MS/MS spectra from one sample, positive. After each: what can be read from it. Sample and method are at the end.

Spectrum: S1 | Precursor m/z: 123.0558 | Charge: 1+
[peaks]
123.056,100.0 = C6H7N2O+ precursor
80.050,52.4 = C5H6N+ loss of HNCO
96.045,12.3 = C5H6NO+ loss of HCN
78.032,9.1
95.049,2.1
106.030,1.9
79.042,1.5
$$$$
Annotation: C6H6N2O, seen as [M+H]+; assigned to Nicotinamide, NC(=O)c1cccnc1. Class: Pyridines and derivatives. Estimated probability 0.91. Observed at 130 s.
Chance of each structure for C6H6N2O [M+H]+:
- Nicotinamide, NC(=O)c1cccnc1 (91%)
- something else (9%)

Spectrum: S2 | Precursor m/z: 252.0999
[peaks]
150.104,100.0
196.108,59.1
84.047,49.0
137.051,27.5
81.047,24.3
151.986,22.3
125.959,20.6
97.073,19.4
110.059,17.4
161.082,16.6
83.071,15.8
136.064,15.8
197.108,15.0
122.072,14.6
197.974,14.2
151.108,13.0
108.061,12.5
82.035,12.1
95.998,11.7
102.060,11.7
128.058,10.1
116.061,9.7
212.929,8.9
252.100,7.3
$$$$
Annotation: Unassigned. Observed at 129 s.

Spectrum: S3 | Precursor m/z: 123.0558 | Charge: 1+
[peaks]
123.056,100.0 = C6H7N2O+ precursor
80.050,47.1 = C5H6N+ loss of HNCO
96.043,10.1
78.034,3.5 = C5H4N+ loss of CH3NO
105.046,1.5
82.057,1.2
81.053,1.1
$$$$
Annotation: C6H6N2O, seen as [M+H]+; assigned to Nicotinamide, NC(=O)c1cccnc1. Estimated probability 0.90. Observed at 123 s.
Chance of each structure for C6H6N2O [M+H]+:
- Nicotinamide, NC(=O)c1cccnc1 (90%)
- something else (10%)

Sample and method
Organism or sample type: Mus musculus
Mass spectrometer: maXis
Study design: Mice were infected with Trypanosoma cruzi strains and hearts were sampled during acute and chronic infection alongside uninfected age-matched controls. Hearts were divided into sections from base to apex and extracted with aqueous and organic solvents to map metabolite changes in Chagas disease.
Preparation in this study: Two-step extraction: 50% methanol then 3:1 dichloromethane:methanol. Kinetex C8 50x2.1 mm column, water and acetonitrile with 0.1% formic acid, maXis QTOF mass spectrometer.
Material: heart tissue
Health: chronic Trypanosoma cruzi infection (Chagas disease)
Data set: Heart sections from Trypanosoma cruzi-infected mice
